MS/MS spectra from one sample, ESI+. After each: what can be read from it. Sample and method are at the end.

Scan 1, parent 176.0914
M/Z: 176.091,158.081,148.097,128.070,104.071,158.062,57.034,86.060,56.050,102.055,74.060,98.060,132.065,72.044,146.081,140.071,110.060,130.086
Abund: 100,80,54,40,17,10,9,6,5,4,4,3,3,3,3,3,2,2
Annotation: C7H14NO4+; most likely C7H13NO4 as [M+H]+. No structure assigned. Estimated probability 0.85. Observed at 4.6 min.
Peaks:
  56.050 = C3H6N+
  57.034 = C3H5O+
  74.060 = C3H8NO+
  86.060 = C4H8NO+ (C3H6O3 lost)
  102.055 = C4H8NO2+ (C3H6O2 lost)
  104.071 = C4H10NO2+ (C3H4O2 lost)
  128.070 = C6H10NO2+ (CH4O2 lost)
  148.097 = C6H14NO3+ (CO lost)
  158.081 = C7H12NO3+ (H2O lost)
  176.091 = C7H14NO4+ (precursor)
Structure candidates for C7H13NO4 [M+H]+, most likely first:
  O=C1OCCC1NC(CO)CO (in silico), p=9%
  4-(2,3-dihydroxypropyl)morpholin-3-one, O=C1COCCN1CC(O)CO, p=4%
  O=CCCN(C=O)C(CO)CO (in silico), p=3%
  other, p=84%

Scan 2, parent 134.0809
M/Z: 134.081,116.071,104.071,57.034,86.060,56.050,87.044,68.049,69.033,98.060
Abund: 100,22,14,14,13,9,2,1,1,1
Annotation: No annotation. Observed at 4.7 min.

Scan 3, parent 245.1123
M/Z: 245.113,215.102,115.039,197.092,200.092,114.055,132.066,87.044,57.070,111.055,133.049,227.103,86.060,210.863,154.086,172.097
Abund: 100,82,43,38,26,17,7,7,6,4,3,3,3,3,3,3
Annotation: Formula only (level 4): C10H16N2O5, [M+H]+. Observed at 4.7 min.
Peaks:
  57.070 = C4H9+
  87.044 = C4H7O2+
  111.055 = C5H7N2O+
  114.055 = C5H8NO2+
  115.039 = C5H7O3+
  132.066 = C5H10NO3+
  133.049 = C5H9O4+
  197.092 = C9H13N2O3+ (CH4O2 lost)
  200.092 = C9H14NO4+ (CH3NO lost)
  215.102 = C9H15N2O4+ (CH2O lost)
  227.103 = C10H15N2O4+ (H2O lost)
  245.113 = C10H17N2O5+ (precursor)

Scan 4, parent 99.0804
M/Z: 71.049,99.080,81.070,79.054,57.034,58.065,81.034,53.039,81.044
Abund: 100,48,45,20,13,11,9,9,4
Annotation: C6H11O+; most likely C6H10O as [M+H]+. No structure assigned. Likely class: Organooxygen compounds. Estimated probability 0.98. Observed at 8.7 min.
Peaks:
  53.039 = C4H5+ (C2H6O lost)
  57.034 = C3H5O+ (C3H6 lost)
  71.049 = C4H7O+ (C2H4 lost)
  81.070 = C6H9+ (H2O lost)
  99.080 = C6H11O+ (precursor)
Structure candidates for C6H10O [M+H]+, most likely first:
  Methylpentynol, C#CC(C)(O)CC, p=35%
  1-cyclobutylethanone, CC(=O)C1CCC1, p=5%
  hexenal, CCCC=CC=O, p=4%
  other, p=56%

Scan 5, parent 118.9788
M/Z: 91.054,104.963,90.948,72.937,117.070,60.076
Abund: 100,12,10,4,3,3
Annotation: Unassigned. Observed at 8.7 min.

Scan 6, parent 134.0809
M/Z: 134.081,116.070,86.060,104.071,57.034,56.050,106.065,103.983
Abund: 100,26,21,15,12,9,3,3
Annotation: No annotation. Observed at 9.5 min.

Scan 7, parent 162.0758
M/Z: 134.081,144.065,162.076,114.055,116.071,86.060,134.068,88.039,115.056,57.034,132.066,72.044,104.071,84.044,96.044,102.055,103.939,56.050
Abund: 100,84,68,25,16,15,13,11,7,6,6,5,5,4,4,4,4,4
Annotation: C6H12NO4+; most likely C6H11NO4 as [M+H]+. No structure assigned. Estimated probability 0.76. Observed at 4.4 min.
Peaks:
  57.034 = C3H5O+
  72.044 = C3H6NO+ (C3H6O3 lost)
  84.044 = C4H6NO+ (C2H6O3 lost)
  86.060 = C4H8NO+ (C2H4O3 lost)
  88.039 = C3H6NO2+ (C3H6O2 lost)
  96.044 = C5H6NO+ (CH6O3 lost)
  102.055 = C4H8NO2+ (C2H4O2 lost)
  104.071 = C4H10NO2+ (C2H2O2 lost)
  114.055 = C5H8NO2+ (CH4O2 lost)
  116.071 = C5H10NO2+ (CH2O2 lost)
  132.066 = C5H10NO3+ (CH2O lost)
  134.081 = C5H12NO3+ (CO lost)
  144.065 = C6H10NO3+ (H2O lost)
  162.076 = C6H12NO4+ (precursor)

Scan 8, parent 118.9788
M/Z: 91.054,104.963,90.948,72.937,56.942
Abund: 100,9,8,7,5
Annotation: Unknown. Observed at 5.8 min.

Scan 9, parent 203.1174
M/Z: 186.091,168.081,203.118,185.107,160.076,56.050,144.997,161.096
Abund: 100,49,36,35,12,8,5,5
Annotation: The ion is C12H15N2O+. Estimated probability 0.99. Observed at 10.2 min.
Peaks:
  56.050 = C3H6N+
  160.076 = C10H10NO+ (C2H5N lost)
  161.096 = C11H13O+ (CH2N2 lost)
  168.081 = C12H10N+ (H2O + NH3 lost)
  185.107 = C12H13N2+ (H2O lost)
  186.091 = C12H12NO+ (NH3 lost)
  203.118 = C12H15N2O+ (precursor)

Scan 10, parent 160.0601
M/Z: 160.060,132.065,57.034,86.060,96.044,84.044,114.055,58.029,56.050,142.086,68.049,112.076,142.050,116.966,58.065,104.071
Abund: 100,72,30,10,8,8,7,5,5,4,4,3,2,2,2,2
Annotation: The ion is C6H10NO4+. Estimated probability 0.95. Observed at 4.6 min.
Peaks:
  56.050 = C3H6N+
  57.034 = C3H5O+
  58.029 = C2H4NO+
  68.049 = C4H6N+ (C2H4O4 lost)
  84.044 = C4H6NO+ (C2H4O3 lost)
  86.060 = C4H8NO+ (C2H2O3 lost)
  96.044 = C5H6NO+ (CH2O2 + H2O lost)
  114.055 = C5H8NO2+ (CH2O2 lost)
  132.065 = C5H10NO3+ (CO lost)
  160.060 = C6H10NO4+ (precursor)

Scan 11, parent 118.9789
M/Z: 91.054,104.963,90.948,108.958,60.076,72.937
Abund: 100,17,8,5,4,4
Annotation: Not annotated. Observed at 8.6 min.

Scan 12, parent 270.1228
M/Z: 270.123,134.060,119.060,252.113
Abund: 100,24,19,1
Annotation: C15H16N3O2+; most likely C15H15N3O2 as [M+H]+. No structure assigned. Estimated probability 0.96. Observed at 7.7 min.
Peaks:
  119.060 = C7H7N2+
  134.060 = C8H8NO+
  252.113 = C15H14N3O+ (H2O lost)
  270.123 = C15H16N3O2+ (precursor)

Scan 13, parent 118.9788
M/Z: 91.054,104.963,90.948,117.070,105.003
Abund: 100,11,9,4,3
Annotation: No annotation. Observed at 3.9 min.

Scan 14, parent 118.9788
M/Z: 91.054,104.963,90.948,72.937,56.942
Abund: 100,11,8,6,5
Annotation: No annotation. Observed at 5.6 min.

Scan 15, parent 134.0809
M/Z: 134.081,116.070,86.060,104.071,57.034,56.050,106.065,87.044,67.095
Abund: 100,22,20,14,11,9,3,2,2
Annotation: Unassigned. Observed at 10.2 min.

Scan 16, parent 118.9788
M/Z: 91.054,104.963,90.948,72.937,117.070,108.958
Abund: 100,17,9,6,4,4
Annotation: No annotation. Observed at 3.1 min.

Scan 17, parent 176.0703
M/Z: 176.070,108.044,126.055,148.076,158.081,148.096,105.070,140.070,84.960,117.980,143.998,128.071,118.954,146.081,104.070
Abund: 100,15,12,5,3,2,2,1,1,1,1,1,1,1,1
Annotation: The ion is C10H10NO2+. Estimated probability 0.97. Observed at 10.0 min.
Peaks:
  105.070 = C8H9+ (C2HNO2 lost)
  108.044 = C6H6NO+ (C4H4O lost)
  126.055 = C6H8NO2+ (C4H2 lost)
  148.076 = C9H10NO+ (CO lost)
  176.070 = C10H10NO2+ (precursor)

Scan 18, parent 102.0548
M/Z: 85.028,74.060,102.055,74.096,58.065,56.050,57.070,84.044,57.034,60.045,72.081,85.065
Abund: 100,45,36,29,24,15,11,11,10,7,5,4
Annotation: The ion is C4H8NO2+. Estimated probability 1.00. Observed at 3.9 min.
Peaks:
  56.050 = C3H6N+ (CH2O2 lost)
  57.034 = C3H5O+ (CH3NO lost)
  58.065 = C3H8N+ (CO2 lost)
  60.045 = C2H6NO+ (C2H2O lost)
  74.060 = C3H8NO+ (CO lost)
  84.044 = C4H6NO+ (H2O lost)
  85.028 = C4H5O2+ (NH3 lost)
  102.055 = C4H8NO2+ (precursor)

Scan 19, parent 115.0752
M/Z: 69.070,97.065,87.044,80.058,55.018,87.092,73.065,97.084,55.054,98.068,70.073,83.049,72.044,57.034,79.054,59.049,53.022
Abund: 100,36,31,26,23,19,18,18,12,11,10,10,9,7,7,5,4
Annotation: C6H11O2+; most likely C6H10O2 as [M+H]+. No structure assigned. Estimated probability 0.98. Observed at 7.2 min.
Peaks:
  55.018 = C3H3O+ (C3H8O lost)
  55.054 = C4H7+ (C2H4O2 lost)
  57.034 = C3H5O+ (C3H6O lost)
  59.049 = C3H7O+ (C3H4O lost)
  69.070 = C5H9+ (CH2O2 lost)
  73.065 = C4H9O+ (C2H2O lost)
  79.054 = C6H7+ (2 H2O lost)
  83.049 = C5H7O+ (CH4O lost)
  87.044 = C4H7O2+ (C2H4 lost)
  97.065 = C6H9O+ (H2O lost)
Structure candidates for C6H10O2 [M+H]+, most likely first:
  Caprolactone, O=C1CCCCCO1, p=26%
  3-hexenoic acid, CCC=CCC(=O)O, p=9%
  5-Hexanolide, CC1CCCC(=O)O1, p=4%
  4-Methyl-2-pentenoic acid, CC(C)C=CC(=O)O, p=4%
  other, p=57%

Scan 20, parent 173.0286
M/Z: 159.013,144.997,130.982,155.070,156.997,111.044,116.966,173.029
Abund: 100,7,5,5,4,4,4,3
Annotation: Unknown. Observed at 7.1 min.

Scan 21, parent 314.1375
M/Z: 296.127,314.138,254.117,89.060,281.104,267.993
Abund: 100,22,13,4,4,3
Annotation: C18H20NO4+; most likely C18H19NO4 as [M+H]+. No structure assigned. Likely class: Morphinans. Estimated probability 1.00. Observed at 10.1 min.
Peaks:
  254.117 = C16H16NO2+ (C2H4O2 lost)
  296.127 = C18H18NO3+ (H2O lost)
  314.138 = C18H20NO4+ (precursor)
Structure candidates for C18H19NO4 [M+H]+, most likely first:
  14-Hydroxycodeinone, COc1ccc2c3c1OC1C(=O)C=CC4(O)C(C2)N(C)CCC314, p=25%
  COc1ccc2c3c1OC1C(=O)CCC4(O)C5C(CC314)C2N5C, p=8%
  COc1ccc2c3c1OC1C(=O)CCC4(O)C5N(C)C5(C2)CC314, p=8%
  COc1ccc2c3c1OC1C(=O)CCC4(O)C(C2)C(=N)CCC314, p=6%
  COc1ccc2c3c1OC1C(=O)C=CC4(O)C(C)N(C)C2CC314, p=6%
  other, p=47%

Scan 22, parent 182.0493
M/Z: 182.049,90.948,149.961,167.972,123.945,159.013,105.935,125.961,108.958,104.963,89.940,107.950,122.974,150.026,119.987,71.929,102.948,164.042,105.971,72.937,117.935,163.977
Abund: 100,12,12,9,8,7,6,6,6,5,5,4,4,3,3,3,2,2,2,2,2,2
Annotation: No annotation. Observed at 9.2 min.

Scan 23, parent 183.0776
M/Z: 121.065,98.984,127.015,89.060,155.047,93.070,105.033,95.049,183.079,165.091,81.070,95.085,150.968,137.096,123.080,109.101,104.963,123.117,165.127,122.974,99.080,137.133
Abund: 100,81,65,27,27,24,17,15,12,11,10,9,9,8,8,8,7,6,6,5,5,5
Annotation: The ion is C11H12NaO+. Another ion of the same compound would help confirm this. Estimated probability 0.94. Observed at 6.7 min.
Peaks:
  81.070 = C6H9+
  93.070 = C7H9+ (C4H3NaO lost)
  95.049 = C6H7O+ (C5H5Na lost)
  95.085 = C7H11+ (C4HNaO lost)
  105.033 = C7H5O+ (C4H7Na lost)
  121.065 = C8H9O+ (C3H3Na lost)
  123.080 = C8H11O+ (C3HNa lost)
  127.015 = C7H4NaO+ (C4H8 lost)
  155.047 = C9H8NaO+ (C2H4 lost)
  183.079 = C11H12NaO+ (precursor)

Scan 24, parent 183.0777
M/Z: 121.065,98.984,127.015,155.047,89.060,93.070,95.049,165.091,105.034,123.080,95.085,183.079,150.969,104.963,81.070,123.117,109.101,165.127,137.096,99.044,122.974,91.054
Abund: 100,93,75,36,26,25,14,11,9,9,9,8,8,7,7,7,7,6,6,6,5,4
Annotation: The ion is C11H12NaO+. Another ion of the same compound would help confirm this. Estimated probability 0.95. Observed at 9.2 min.
Peaks:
  81.070 = C6H9+
  91.054 = C7H7+ (C4H5NaO lost)
  93.070 = C7H9+ (C4H3NaO lost)
  95.049 = C6H7O+ (C5H5Na lost)
  95.085 = C7H11+ (C4HNaO lost)
  105.034 = C7H5O+ (C4H7Na lost)
  121.065 = C8H9O+ (C3H3Na lost)
  123.080 = C8H11O+ (C3HNa lost)
  127.015 = C7H4NaO+ (C4H8 lost)
  155.047 = C9H8NaO+ (C2H4 lost)
  183.079 = C11H12NaO+ (precursor)

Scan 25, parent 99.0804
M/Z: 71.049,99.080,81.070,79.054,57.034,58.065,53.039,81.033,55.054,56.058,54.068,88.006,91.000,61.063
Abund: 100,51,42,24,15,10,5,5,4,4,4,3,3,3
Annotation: The ion is C6H11O+. Estimated probability 1.00. Observed at 8.3 min.
Peaks:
  53.039 = C4H5+ (C2H6O lost)
  55.054 = C4H7+ (C2H4O lost)
  57.034 = C3H5O+ (C3H6 lost)
  71.049 = C4H7O+ (C2H4 lost)
  81.070 = C6H9+ (H2O lost)
  99.080 = C6H11O+ (precursor)

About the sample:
Instrument: Q Exactive HF
Setting: river, Luxembourg monitoring
Extract: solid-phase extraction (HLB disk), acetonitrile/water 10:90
Material: river surface water
Method: LC-HRMS Q Exactive HF, positive mode
Dataset: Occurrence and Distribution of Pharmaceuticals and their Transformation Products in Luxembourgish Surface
